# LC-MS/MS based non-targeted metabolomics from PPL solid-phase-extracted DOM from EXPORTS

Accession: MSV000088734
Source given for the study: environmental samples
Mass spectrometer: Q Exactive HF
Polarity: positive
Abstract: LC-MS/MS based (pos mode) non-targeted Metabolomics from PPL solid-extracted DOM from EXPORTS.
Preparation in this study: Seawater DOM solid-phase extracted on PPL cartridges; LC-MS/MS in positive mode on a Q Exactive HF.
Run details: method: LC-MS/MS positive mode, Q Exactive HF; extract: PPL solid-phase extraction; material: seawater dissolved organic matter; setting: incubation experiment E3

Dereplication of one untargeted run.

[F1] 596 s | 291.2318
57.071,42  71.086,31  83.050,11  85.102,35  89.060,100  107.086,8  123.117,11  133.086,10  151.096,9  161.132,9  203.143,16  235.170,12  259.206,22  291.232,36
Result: Composition C19H31O2+; not identified further.
Peak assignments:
- m/z 57.071 C4H9+
- m/z 71.086 C5H11+
- m/z 83.050 C5H7O+
- m/z 85.102 C6H13+
- m/z 107.086 C8H11+
- m/z 123.117 C9H15+
- m/z 203.143 C14H19O+ (C5H12O lost)
- m/z 235.170 C15H23O2+ (C4H8 lost)
- m/z 259.206 C18H27O+ (CH4O lost)
- m/z 291.232 precursor

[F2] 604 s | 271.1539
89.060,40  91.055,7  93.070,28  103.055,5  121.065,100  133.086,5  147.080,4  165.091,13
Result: Composition C14H23O5+; not identified further. Class: Phenol ethers. Possibly formed in the source.
Peak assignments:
- m/z 89.060 C4H9O2+
- m/z 91.055 C7H7+
- m/z 93.070 C7H9+
- m/z 103.055 C8H7+
- m/z 121.065 C8H9O+
- m/z 133.086 C6H13O3+
- m/z 147.080 C10H11O+
- m/z 165.091 C10H13O2+

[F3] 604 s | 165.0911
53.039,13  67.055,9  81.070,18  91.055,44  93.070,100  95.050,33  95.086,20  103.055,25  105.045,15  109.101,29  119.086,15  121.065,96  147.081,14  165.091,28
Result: Composition C10H13O2+; not identified further.
Peak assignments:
- m/z 53.039 C4H5+
- m/z 67.055 C5H7+ (C5H6O2 lost)
- m/z 81.070 C6H9+ (C4H4O2 lost)
- m/z 91.055 C7H7+ (C3H6O2 lost)
- m/z 93.070 C7H9+ (C3H4O2 lost)
- m/z 95.050 C6H7O+ (C4H6O lost)
- m/z 95.086 C7H11+ (C3H2O2 lost)
- m/z 103.055 C8H7+ (C2H6O2 lost)
- m/z 109.101 C8H13+ (C2O2 lost)
- m/z 119.086 C9H11+ (CH2O2 lost)
- m/z 121.065 C8H9O+ (C2H4O lost)
- m/z 147.081 C10H11O+ (H2O lost)
- m/z 165.091 precursor

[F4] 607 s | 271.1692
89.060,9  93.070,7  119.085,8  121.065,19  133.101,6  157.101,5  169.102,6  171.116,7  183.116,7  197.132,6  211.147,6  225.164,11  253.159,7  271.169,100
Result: Composition C18H23O2+; not identified further.
Peak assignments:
- m/z 93.070 C7H9+
- m/z 119.085 C9H11+
- m/z 121.065 C8H9O+
- m/z 133.101 C10H13+
- m/z 157.101 C12H13+
- m/z 169.102 C13H13+
- m/z 171.116 C13H15+
- m/z 225.164 C17H21+ (CH2O2 lost)
- m/z 253.159 C18H21O+ (H2O lost)
- m/z 271.169 precursor

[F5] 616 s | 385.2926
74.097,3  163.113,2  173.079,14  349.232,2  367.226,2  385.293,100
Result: C20H42NaO5+; most likely C20H42O5 as [M+Na]+. No structure assigned. Class: Organooxygen compounds. Another ion of the same compound would help confirm this.
Peak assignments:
- m/z 163.113 C11H15O+
- m/z 173.079 C6H14NaO4+
- m/z 385.293 precursor

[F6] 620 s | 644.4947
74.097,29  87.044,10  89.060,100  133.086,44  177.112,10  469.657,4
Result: Composition C32H70NO11+; not identified further. Class: Organooxygen compounds.
Peak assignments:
- m/z 87.044 C4H7O2+
- m/z 89.060 C4H9O2+
- m/z 133.086 C6H13O3+
- m/z 177.112 C8H17O4+

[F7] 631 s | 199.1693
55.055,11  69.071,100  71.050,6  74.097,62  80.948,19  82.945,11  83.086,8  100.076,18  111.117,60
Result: Composition C12H23O2+; not identified further.
Peak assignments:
- m/z 55.055 C4H7+
- m/z 69.071 C5H9+
- m/z 71.050 C4H7O+
- m/z 83.086 C6H11+
- m/z 111.117 C8H15+ (C4H8O2 lost)
Ranked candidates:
- CC(C)C(=O)OCC(C)(C)C(O)C(C)C as [M+H-H2O]+: 12%
- [(E)-6-methylhept-4-enyl] 2-methylpropanoate, CC(C)C=CCCCOC(=O)C(C)C as [M+H]+: 3%
- other: 85%

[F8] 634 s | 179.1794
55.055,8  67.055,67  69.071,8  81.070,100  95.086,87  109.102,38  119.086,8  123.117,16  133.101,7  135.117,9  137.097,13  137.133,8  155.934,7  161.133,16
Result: Composition C13H23+; not identified further.
Peak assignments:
- m/z 55.055 C4H7+
- m/z 67.055 C5H7+
- m/z 69.071 C5H9+
- m/z 81.070 C6H9+ (C7H14 lost)
- m/z 95.086 C7H11+ (C6H12 lost)
- m/z 109.102 C8H13+ (C5H10 lost)
- m/z 123.117 C9H15+ (C4H8 lost)
- m/z 135.117 C10H15+ (C3H8 lost)
- m/z 137.133 C10H17+ (C3H6 lost)
